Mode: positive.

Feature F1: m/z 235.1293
55.0540 8 C4H7+ (loss of C8H13NaO3)
57.0694 85 C4H9+ (loss of C8H11NaO3)
67.0536 11 C5H7+ (loss of C7H13NaO3)
81.0692 9 C6H9+ (loss of C6H11NaO3)
91.0537 11 C7H7+ (loss of C5H13NaO3)
93.0692 9 C7H9+ (loss of C5H11NaO3)
95.0848 11 C7H11+ (loss of C5H9NaO3)
105.0689 8 C8H9+ (loss of C4H11NaO3)
119.0845 10 C9H11+ (loss of C3H9NaO3)
144.0800 8
179.1056 43 C11H15O2+ (loss of CH5NaO)
196.0745 12
207.0906 53
235.1293 100 C12H20NaO3+ (precursor)
ID: Composition C12H20NaO3+; not identified further. Retention 734 s.
Chance of each structure for C12H20O3 [M+Na]+: Dihydrojasmonic Acid, CCCCCC1C(=O)CCC1CC(=O)O 0.27; none of these 0.73

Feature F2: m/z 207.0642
67.0536 4
79.0535 12 C6H7+ (loss of C5H4O4)
81.0691 3
91.0535 4
95.0483 4 C6H7O+ (loss of C5H4O3)
105.0691 4
123.0431 4
151.0381 3
175.0378 3
177.0175 3
178.0629 4
179.0330 100 C9H7O4+ (loss of C2H4)
196.0748 10
207.0643 29 C11H11O4+ (precursor)
ID: Composition C11H11O4+; not identified further. Retention 734 s.

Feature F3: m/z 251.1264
55.0538 6 C4H7+ (loss of C10H12O4)
57.0331 7 C3H5O+ (loss of C11H14O3)
59.0486 27 C3H7O+ (loss of C11H12O3)
67.0536 5 C5H7+ (loss of C9H12O4)
79.0535 9 C6H7+ (loss of C8H12O4)
81.0691 8 C6H9+ (loss of C8H10O4)
85.0276 100 C4H5O2+ (loss of C10H14O2)
93.0690 10 C7H9+ (loss of C7H10O4)
95.0483 7 C6H7O+ (loss of C8H12O3)
95.0845 5 C7H11+ (loss of C7H8O4)
107.0844 5 C8H11+ (loss of C6H8O4)
121.1002 6 C9H13+ (loss of C5H6O4)
131.0848 5 C10H11+ (loss of C4H8O4)
251.1235 22 C14H19O4+ (precursor)
ID: Composition C14H19O4+; not identified further. Retention 733 s.
Chance of each structure for C14H18O4 [M+H]+: C=C(CO)C(=O)OC1CC2CC1C1C2CC2OC21 0.07; C=C(CO)C(=O)OC1CC2CC1C1CC3OC3C21 0.04; none of these 0.89

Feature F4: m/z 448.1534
55.0538 3 C4H7+
58.0646 4
98.0956 20 C6H12N+
148.0745 2 C9H10NO+
164.0695 9 C9H10NO2+
176.0695 28 C10H10NO2+
188.0014 4 C8H8Cl2N+
218.1163 15 C13H16NO2+
243.0435 4 C11H13Cl2N2+
285.0907 100 C14H19Cl2N2+ (loss of C9H9NO2)
287.0880 10
448.1538 57 C23H28Cl2N3O2+ (precursor)
ID: Level 2: Aripiprazole | C23H27Cl2N3O2 | [M+H]+ | OC1=Nc2cc(OCCCCN3CCN(c4cccc(Cl)c4Cl)CC3)ccc2CC1 Regioisomers cannot be ruled out by MS2. (Organoheterocyclic compounds / Diazinanes). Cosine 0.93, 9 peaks. Retention 736 s.

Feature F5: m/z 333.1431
85.0277 100 C4H5O2+
86.0311 26
136.0748 37 C8H10NO+ (loss of C9H11NO4)
148.0748 36 C9H10NO+ (loss of C8H11NO4)
174.0904 65 C11H12NO+ (loss of C6H9NO4)
188.0696 30 C11H10NO2+ (loss of C6H11NO3)
190.0853 22 C11H12NO2+ (loss of C6H9NO3)
191.0805 99 C10H11N2O2+ (loss of C7H10O3)
205.0962 41 C11H13N2O2+ (loss of C6H8O3)
215.1168 40 C13H15N2O+ (loss of C4H6O4)
216.1009 36 C13H14NO2+ (loss of C4H7NO3)
231.1117 26 C13H15N2O2+ (loss of C4H6O3)
269.1273 23 C16H17N2O2+ (loss of CH2O2 + H2O)
315.1328 26
ID: Likely formula C17H20N2O5 ([M+H]+, ion C17H21N2O5+). Retention 736 s.

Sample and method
Organism: Homo sapiens
Instrument: Orbitrap Fusion Lumos
Group: suite 2 material A
Material: plasma (NIST RM 8231 suite)
Extract: cold ethanol protein precipitation
Method: C18 HSS T3, positive mode
Title: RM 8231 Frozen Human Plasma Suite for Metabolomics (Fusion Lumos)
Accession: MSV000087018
